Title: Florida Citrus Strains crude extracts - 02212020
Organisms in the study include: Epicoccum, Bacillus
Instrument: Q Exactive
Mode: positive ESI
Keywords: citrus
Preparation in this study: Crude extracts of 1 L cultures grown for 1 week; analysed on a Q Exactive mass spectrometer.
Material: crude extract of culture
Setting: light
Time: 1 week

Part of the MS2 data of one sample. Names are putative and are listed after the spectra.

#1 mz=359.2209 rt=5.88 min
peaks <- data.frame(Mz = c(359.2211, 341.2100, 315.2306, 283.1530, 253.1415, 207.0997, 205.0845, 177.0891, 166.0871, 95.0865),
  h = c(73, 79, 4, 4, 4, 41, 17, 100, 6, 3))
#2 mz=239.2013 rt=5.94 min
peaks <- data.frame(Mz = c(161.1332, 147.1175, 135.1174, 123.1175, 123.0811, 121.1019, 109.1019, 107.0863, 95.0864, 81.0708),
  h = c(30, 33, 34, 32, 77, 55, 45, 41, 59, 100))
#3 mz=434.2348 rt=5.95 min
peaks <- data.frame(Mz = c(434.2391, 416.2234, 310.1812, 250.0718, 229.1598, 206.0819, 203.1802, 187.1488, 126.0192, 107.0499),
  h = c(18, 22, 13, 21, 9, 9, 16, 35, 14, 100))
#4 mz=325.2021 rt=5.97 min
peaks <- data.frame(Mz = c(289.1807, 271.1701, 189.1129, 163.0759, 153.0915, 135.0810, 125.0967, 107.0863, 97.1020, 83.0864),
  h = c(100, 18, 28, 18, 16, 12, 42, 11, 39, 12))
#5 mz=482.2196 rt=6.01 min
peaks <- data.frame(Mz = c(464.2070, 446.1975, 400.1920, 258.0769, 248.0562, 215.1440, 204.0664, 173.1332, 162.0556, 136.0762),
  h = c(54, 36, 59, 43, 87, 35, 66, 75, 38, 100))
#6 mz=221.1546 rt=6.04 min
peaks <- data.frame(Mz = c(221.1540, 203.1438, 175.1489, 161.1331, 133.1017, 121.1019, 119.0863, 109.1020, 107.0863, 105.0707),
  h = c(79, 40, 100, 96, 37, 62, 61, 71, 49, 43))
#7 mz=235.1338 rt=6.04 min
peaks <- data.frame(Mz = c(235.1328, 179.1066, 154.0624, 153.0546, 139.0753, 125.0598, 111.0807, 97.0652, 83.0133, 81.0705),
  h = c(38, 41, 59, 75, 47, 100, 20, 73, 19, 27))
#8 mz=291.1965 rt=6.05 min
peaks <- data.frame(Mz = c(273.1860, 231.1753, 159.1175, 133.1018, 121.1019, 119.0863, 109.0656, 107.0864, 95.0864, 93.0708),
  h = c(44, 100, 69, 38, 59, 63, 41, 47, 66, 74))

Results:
1 (359.2209): Likely formula C20H32O4 ([M+Na]+, ion C20H32NaO4+).
Peak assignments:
177.0891: C9H14NaO2+ (loss of C11H18O2)
205.0845: C10H14NaO3+ (loss of C10H18O)
207.0997: C10H16NaO3+ (loss of C10H16O)
315.2306: C19H32NaO2+ (loss of CO2)
341.2100: C20H30NaO3+ (loss of H2O)
359.2211: precursor
2 (239.2013): The ion is C15H27O2+.
Peak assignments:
81.0708: C6H9+ (loss of C9H18O2)
95.0864: C7H11+ (loss of C8H16O2)
107.0863: C8H11+ (loss of C7H16O2)
109.1019: C8H13+ (loss of C7H14O2)
121.1019: C9H13+ (loss of C6H14O2)
123.0811: C8H11O+ (loss of C7H16O)
123.1175: C9H15+ (loss of C6H12O2)
135.1174: C10H15+ (loss of C5H12O2)
161.1332: C12H17+ (loss of C3H10O2)
3 (434.2348): The ion is C27H32NO4+.
Peak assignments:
107.0499: C7H7O+
126.0192: C5H4NO3+
187.1488: C14H19+
203.1802: C15H23+
206.0819: C11H12NO3+
229.1598: C16H21O+
310.1812: C20H24NO2+ (loss of C7H8O2)
416.2234: C27H30NO3+ (loss of H2O)
434.2391: precursor
4 (325.2021): The ion is C18H29O5+.
Peak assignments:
83.0864: C6H11+
97.1020: C7H13+
107.0863: C8H11+
125.0967: C8H13O+
135.0810: C9H11O+ (loss of C9H18O4)
153.0915: C9H13O2+ (loss of C9H16O3)
163.0759: C10H11O2+ (loss of C8H18O3)
189.1129: C9H17O4+ (loss of C9H12O)
271.1701: C18H23O2+ (loss of 3 H2O)
289.1807: C18H25O3+ (loss of 2 H2O)
5 (482.2196): Formula only (level 4): ion C27H32NO7+; adduct uncertain.
Peak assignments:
136.0762: C8H10NO+
162.0556: C9H8NO2+
173.1332: C13H17+
204.0664: C11H10NO3+
215.1440: C15H19O+
248.0562: C12H10NO5+
258.0769: C14H12NO4+
400.1920: C26H26NO3+ (loss of CH6O4)
446.1975: C27H28NO5+ (loss of 2 H2O)
6 (221.1546): The ion is C14H21O2+.
Peak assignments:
105.0707: C8H9+ (loss of C6H12O2)
107.0863: C8H11+ (loss of C6H10O2)
109.1020: C8H13+ (loss of C6H8O2)
119.0863: C9H11+ (loss of C5H10O2)
121.1019: C9H13+ (loss of C5H8O2)
133.1017: C10H13+ (loss of C4H8O2)
161.1331: C12H17+ (loss of C2H4O2)
175.1489: C13H19+ (loss of CH2O2)
203.1438: C14H19O+ (loss of H2O)
221.1540: precursor
7 (235.1338): The ion is C14H19O3+.
Peak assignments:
81.0705: C6H9+ (loss of C8H10O3)
83.0133: C4H3O2+ (loss of C10H16O)
97.0652: C6H9O+ (loss of C8H10O2)
111.0807: C7H11O+ (loss of C7H8O2)
125.0598: C7H9O2+ (loss of C7H10O)
139.0753: C8H11O2+ (loss of C6H8O)
153.0546: C8H9O3+ (loss of C6H10)
154.0624: C8H10O3+•
235.1328: precursor
8 (291.1965): The ion is C18H27O3+.
Peak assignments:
93.0708: C7H9+ (loss of C11H18O3)
95.0864: C7H11+ (loss of C11H16O3)
107.0864: C8H11+ (loss of C10H16O3)
109.0656: C7H9O+ (loss of C11H18O2)
119.0863: C9H11+ (loss of C9H16O3)
121.1019: C9H13+ (loss of C9H14O3)
133.1018: C10H13+ (loss of C8H14O3)
159.1175: C12H15+ (loss of C6H12O3)
231.1753: C16H23O+ (loss of C2H4O2)
273.1860: C18H25O2+ (loss of H2O)
